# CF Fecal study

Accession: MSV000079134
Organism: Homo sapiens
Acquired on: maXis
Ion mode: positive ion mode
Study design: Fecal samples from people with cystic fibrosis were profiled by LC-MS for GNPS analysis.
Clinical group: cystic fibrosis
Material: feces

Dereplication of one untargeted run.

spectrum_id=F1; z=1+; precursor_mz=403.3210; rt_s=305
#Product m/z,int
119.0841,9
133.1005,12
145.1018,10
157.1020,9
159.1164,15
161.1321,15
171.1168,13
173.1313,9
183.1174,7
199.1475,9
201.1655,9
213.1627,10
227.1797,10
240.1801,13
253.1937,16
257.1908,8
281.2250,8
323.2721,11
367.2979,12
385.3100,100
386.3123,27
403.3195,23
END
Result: Ion formula C26H43O3+; adduct and structure open. Class: Steroids and steroid derivatives. Estimated probability 1.00.
Fragment ions: 403.3195: precursor; 385.3100: C26H41O2+ loss of H2O; 367.2979: C26H39O+ loss of 2 H2O; 323.2721: C24H35+ loss of C2H8O3; 257.1908: C18H25O+ loss of C8H18O2; 227.1797: C17H23+ loss of C9H20O3; 213.1627: C16H21+ loss of C10H22O3; 199.1475: C15H19+; 183.1174: C14H15+; 173.1313: C13H17+; 171.1168: C13H15+; 161.1321: C12H17+; 159.1164: C12H15+; 157.1020: C12H13+; 145.1018: C11H13+; 133.1005: C10H13+

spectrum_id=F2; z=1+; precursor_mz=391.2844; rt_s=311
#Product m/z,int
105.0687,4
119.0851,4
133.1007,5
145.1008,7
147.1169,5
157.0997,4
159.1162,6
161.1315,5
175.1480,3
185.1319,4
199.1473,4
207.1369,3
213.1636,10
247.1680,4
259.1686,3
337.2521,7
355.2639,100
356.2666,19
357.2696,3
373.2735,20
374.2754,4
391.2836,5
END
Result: Ion formula C24H39O4+; adduct and structure open. Class: Steroids and steroid derivatives. Estimated probability 1.00.
Fragment ions: 391.2836: precursor; 373.2735: C24H37O3+ loss of H2O; 355.2639: C24H35O2+ loss of 2 H2O; 337.2521: C24H33O+ loss of 3 H2O; 213.1636: C16H21+ loss of C8H18O4; 199.1473: C15H19+ loss of C9H20O4; 185.1319: C14H17+; 161.1315: C12H17+; 159.1162: C12H15+; 147.1169: C11H15+; 145.1008: C11H13+; 133.1007: C10H13+; 105.0687: C8H9+

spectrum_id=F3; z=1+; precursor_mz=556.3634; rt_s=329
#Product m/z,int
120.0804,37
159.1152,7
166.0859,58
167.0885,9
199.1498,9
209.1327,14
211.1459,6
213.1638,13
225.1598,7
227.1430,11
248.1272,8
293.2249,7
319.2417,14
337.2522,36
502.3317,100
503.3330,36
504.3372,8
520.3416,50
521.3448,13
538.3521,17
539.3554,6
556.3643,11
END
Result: Formula C33H49NO6, ion [M+H]+. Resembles Phe-CA (CC(CCC(=O)NC(Cc1ccccc1)C(=O)O)C1CCC2C3C(O)CC4CC(O)CCC4(C)C3CC(O)C12C) but not peak for peak; possibly an isomer.
Fragment ions: 556.3643: precursor; 520.3416: C33H46NO4+ loss of 2 H2O; 502.3317: C33H44NO3+ loss of 3 H2O; 337.2522: C24H33O+; 319.2417: C24H31+; 293.2249: C22H29+; 248.1272: C14H18NO3+; 227.1430: C16H19O+; 213.1638: C16H21+; 209.1327: C16H17+; 166.0859: C9H12NO2+; 120.0804: C8H10N+

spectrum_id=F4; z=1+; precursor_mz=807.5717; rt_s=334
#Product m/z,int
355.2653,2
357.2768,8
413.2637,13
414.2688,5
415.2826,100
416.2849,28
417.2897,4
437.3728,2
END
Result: Ion formula C48H80NaO8+; adduct and structure open. Class: Steroids and steroid derivatives. Estimated probability 1.00.
Fragment ions: 413.2637: C24H38NaO4+

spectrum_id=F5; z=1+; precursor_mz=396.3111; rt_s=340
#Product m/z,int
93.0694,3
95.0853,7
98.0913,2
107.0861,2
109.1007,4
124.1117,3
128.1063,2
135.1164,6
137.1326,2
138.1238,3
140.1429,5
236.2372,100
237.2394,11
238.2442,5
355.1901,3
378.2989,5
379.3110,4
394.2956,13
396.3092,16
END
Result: Ion formula C23H42NO4+; adduct and structure open. Estimated probability 0.98.
Fragment ions: 396.3092: precursor; 378.2989: C23H40NO3+ loss of H2O; 236.2372: C16H30N+ loss of C7H12O4; 140.1429: C9H18N+; 135.1164: C10H15+; 95.0853: C7H11+

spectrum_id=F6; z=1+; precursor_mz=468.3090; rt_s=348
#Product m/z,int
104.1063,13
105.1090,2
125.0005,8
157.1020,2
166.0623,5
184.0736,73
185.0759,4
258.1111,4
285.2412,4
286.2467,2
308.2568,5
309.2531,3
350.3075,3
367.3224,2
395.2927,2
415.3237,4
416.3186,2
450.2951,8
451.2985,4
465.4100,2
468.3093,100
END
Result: Level 3: LPC 14:0 | C22H46NO7P | [M+H]+. Branching and the place of the chain on the backbone are not determined.
Fragment ions: 468.3093: precursor; 450.2951: C22H45NO6P+ loss of H2O; 309.2531: C16H38O3P+ loss of C6H9NO4; 308.2568: C19H34NO2+ loss of C3H13O5P; 285.2412: C17H33O3+ loss of C5H14NO4P; 258.1111: C8H21NO6P+; 184.0736: C5H15NO4P+; 166.0623: C5H13NO3P+; 125.0005: C2H6O4P+; 104.1063: C5H14NO+

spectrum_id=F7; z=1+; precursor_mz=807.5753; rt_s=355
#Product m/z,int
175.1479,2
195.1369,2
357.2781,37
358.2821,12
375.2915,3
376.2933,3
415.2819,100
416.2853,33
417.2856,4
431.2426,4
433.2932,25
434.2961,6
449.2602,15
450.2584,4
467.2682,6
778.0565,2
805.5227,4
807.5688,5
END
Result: Ion formula C48H80NaO8+; adduct and structure open. Class: Steroids and steroid derivatives. Estimated probability 1.00.

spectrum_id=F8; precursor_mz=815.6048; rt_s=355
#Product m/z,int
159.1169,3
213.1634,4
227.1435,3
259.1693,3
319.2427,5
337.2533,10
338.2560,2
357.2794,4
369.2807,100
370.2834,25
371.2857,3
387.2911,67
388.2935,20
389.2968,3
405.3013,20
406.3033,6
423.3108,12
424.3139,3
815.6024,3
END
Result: No confident match or formula.

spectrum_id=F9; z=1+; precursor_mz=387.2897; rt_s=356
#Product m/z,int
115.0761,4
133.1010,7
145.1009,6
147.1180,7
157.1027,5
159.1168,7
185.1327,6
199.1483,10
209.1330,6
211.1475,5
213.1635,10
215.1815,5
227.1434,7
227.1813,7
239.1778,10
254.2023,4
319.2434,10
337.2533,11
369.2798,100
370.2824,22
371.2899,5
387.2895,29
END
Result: Ion formula C25H39O3+; adduct and structure open. Class: Steroids and steroid derivatives. Estimated probability 1.00.
Fragment ions: 387.2895: precursor; 369.2798: C25H37O2+ loss of H2O; 337.2533: C24H33O+ loss of CH6O2; 319.2434: C24H31+ loss of CH8O3; 239.1778: C18H23+ loss of C7H16O3; 227.1434: C16H19O+ loss of C9H20O2; 213.1635: C16H21+ loss of C9H18O3; 211.1475: C16H19+ loss of C9H20O3; 209.1330: C16H17+ loss of C9H22O3; 199.1483: C15H19+ loss of C10H20O3; 185.1327: C14H17+; 159.1168: C12H15+; 145.1009: C11H13+; 133.1010: C10H13+; 115.0761: C6H11O2+

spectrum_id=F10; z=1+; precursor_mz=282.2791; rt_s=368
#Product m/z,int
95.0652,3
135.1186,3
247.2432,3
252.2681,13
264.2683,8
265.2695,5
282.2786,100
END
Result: Ion formula C18H36NO+; adduct and structure open. Estimated probability 1.00.
Fragment ions: 282.2786: precursor; 264.2683: C18H34N+ loss of H2O; 252.2681: C17H34N+ loss of CH2O; 247.2432: C18H31+ loss of H2O + NH3

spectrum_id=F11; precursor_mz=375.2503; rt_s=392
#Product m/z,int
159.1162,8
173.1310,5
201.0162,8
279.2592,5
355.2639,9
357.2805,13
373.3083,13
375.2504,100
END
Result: Unassigned.

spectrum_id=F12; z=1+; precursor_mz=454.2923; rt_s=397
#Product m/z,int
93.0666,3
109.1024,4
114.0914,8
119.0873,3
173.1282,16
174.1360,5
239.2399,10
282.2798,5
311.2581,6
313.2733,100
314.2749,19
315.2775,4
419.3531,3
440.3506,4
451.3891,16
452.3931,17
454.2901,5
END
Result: [M+H]+ of LPE 16:0, C21H44NO7P (rule-based lipid annotation).
Fragment ions: 454.2901: precursor; 313.2733: C19H37O3+ loss of C2H8NO4P; 311.2581: C19H35O3+ loss of C2H10NO4P; 282.2798: C18H36NO+ loss of C3H9O6P; 114.0914: C6H12NO+

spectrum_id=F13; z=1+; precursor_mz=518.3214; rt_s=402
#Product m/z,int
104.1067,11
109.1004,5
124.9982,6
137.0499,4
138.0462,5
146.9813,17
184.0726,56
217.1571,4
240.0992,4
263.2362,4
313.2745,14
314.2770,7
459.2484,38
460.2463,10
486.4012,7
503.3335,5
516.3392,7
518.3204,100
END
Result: Ion formula C24H50NNaO7P+; adduct and structure open. Class: Glycerophospholipids. Estimated probability 1.00.
Fragment ions: 518.3204: precursor; 459.2484: C21H41NaO7P+ loss of C3H9N; 313.2745: C19H37O3+; 263.2362: C18H31O+; 146.9813: C2H5NaO4P+; 109.1004: C8H13+; 104.1067: C5H14NO+

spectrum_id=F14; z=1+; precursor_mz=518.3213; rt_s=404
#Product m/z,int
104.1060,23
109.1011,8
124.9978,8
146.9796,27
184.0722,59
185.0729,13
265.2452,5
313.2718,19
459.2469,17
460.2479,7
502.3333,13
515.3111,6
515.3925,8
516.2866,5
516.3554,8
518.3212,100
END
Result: Ion formula C24H50NNaO7P+; adduct and structure open. Class: Glycerophospholipids. Estimated probability 1.00.
Fragment ions: 518.3212: precursor; 459.2469: C21H41NaO7P+ loss of C3H9N; 313.2718: C19H37O3+; 109.1011: C8H13+; 104.1060: C5H14NO+

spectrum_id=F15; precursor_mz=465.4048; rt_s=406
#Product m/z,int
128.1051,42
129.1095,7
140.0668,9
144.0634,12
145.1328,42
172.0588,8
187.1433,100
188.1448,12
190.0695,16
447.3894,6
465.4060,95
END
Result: Unknown.

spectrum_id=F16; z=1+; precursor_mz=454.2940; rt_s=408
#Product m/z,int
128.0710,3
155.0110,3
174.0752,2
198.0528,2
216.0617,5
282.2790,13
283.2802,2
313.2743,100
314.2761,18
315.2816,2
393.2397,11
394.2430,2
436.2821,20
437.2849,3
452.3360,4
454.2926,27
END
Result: [M+H]+ of LPE 16:0, C21H44NO7P (rule-based lipid annotation).
Fragment ions: 454.2926: precursor; 436.2821: C21H43NO6P+ loss of H2O; 393.2397: C19H38O6P+ loss of C2H7NO; 313.2743: C19H37O3+ loss of C2H8NO4P; 282.2790: C18H36NO+ loss of C3H9O6P; 216.0617: C5H15NO6P+

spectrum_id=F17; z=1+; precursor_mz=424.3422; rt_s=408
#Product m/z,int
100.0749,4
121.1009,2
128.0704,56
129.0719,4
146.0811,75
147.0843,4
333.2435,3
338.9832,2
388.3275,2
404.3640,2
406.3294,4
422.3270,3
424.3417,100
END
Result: Ion formula probably C25H46NO4+. Estimated probability 0.81.
Fragment ions: 424.3417: precursor; 406.3294: C25H44NO3+ loss of H2O; 146.0811: C6H12NO3+; 128.0704: C6H10NO2+; 100.0749: C5H10NO+

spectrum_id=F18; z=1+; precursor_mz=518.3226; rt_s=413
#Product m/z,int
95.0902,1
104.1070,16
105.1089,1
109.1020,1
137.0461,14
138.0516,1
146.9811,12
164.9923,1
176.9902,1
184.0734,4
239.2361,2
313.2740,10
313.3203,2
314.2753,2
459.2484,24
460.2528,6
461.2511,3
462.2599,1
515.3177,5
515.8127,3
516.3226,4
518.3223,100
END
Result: Ion formula C24H50NNaO7P+; adduct and structure open. Class: Glycerophospholipids. Estimated probability 1.00.
Fragment ions: 518.3223: precursor; 459.2484: C21H41NaO7P+ loss of C3H9N; 313.2740: C19H37O3+; 239.2361: C16H31O+; 164.9923: C2H7NaO5P+; 146.9811: C2H5NaO4P+; 137.0461: C7H7NO2+•; 104.1070: C5H14NO+

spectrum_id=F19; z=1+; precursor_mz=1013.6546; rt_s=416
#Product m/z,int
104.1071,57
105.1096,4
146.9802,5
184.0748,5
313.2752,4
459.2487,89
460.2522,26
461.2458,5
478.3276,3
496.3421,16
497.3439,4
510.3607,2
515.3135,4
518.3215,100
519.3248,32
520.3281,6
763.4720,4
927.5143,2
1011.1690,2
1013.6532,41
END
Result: Ion formula C48H100N2NaO14P2+; adduct and structure open. Class: Glycerophospholipids. Estimated probability 0.99.
Fragment ions: 1013.6532: precursor; 184.0748: C12H10NO+; 104.1071: C5H14NO+

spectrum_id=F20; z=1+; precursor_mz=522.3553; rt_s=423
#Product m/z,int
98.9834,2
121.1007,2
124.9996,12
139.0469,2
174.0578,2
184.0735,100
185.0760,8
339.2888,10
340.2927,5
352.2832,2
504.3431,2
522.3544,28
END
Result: Ion formula C26H53NO7P+; adduct and structure open. Class: Glycerophospholipids. Estimated probability 1.00.
Fragment ions: 522.3544: precursor; 339.2888: C21H39O3+ loss of C5H14NO4P; 184.0735: C5H15NO4P+; 124.9996: C2H6O4P+

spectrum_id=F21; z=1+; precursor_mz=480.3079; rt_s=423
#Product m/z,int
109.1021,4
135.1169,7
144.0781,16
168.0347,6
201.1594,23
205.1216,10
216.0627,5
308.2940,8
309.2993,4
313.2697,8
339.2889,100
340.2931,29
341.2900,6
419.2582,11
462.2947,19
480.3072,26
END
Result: lysophosphatidylethanolamine; LPE 18:1; C23H46NO7P; [M+H]+. Double-bond position and branching are not determined.
Fragment ions: 480.3072: precursor; 462.2947: C23H45NO6P+ loss of H2O; 339.2889: C21H39O3+ loss of C2H8NO4P; 308.2940: C20H38NO+ loss of C3H9O6P; 216.0627: C5H15NO6P+; 205.1216: C13H17O2+; 135.1169: C10H15+

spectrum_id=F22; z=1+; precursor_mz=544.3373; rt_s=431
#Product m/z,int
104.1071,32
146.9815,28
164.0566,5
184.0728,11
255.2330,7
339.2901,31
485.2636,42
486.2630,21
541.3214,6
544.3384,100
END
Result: C26H52NNaO7P+; most likely C26H52NO7P as [M+Na]+. No structure assigned. Class: Glycerophospholipids. Estimated probability 0.96.
Fragment ions: 544.3384: precursor; 485.2636: C23H43NaO7P+ loss of C3H9N; 339.2901: C21H39O3+; 255.2330: C16H31O2+; 146.9815: C2H5NaO4P+; 104.1071: C5H14NO+

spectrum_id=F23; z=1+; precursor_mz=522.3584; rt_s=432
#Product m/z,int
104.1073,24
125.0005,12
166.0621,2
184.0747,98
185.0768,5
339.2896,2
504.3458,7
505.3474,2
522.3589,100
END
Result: lysophosphatidylcholine; LPC 18:1; C26H52NO7P; [M+H]+. The chain is known only by its carbons and double bonds.
Fragment ions: 522.3589: precursor; 504.3458: C26H51NO6P+ loss of H2O; 184.0747: C12H10NO+; 125.0005: C2H6O4P+; 104.1073: C5H14NO+

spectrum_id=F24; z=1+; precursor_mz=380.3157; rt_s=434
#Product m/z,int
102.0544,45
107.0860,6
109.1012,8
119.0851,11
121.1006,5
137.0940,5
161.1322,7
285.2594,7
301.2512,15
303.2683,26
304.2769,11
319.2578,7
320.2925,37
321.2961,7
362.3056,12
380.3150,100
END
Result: Ion formula C23H42NO3+; adduct and structure open. Estimated probability 0.98.
Fragment ions: 380.3150: precursor; 362.3056: C23H40NO2+ loss of H2O; 320.2925: C21H38NO+ loss of C2H4O2; 304.2769: C21H36O+•; 303.2683: C21H35O+ loss of C2H7NO2; 301.2512: C21H33O+ loss of C2H9NO2; 161.1322: C12H17+; 121.1006: C9H13+; 119.0851: C9H11+; 109.1012: C8H13+; 107.0860: C8H11+; 102.0544: C4H8NO2+

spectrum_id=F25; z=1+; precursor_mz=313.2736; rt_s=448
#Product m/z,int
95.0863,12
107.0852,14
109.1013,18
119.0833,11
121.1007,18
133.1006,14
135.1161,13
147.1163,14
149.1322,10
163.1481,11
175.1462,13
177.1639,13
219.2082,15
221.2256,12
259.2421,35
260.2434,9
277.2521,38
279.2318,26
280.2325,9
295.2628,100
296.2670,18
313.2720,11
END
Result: Ion formula C19H37O3+; adduct and structure open. Estimated probability 0.99.
Fragment ions: 313.2720: precursor; 295.2628: C19H35O2+ loss of H2O; 279.2318: C18H31O2+ loss of CH6O; 277.2521: C19H33O+ loss of 2 H2O; 259.2421: C19H31+ loss of 3 H2O; 221.2256: C16H29+ loss of C3H8O3; 163.1481: C12H19+ loss of C7H18O3; 149.1322: C11H17+ loss of C8H20O3; 147.1163: C11H15+ loss of C8H22O3; 135.1161: C10H15+ loss of C9H22O3; 133.1006: C10H13+ loss of C9H24O3; 121.1007: C9H13+ loss of C10H24O3; 109.1013: C8H13+; 107.0852: C8H11+; 95.0863: C7H11+
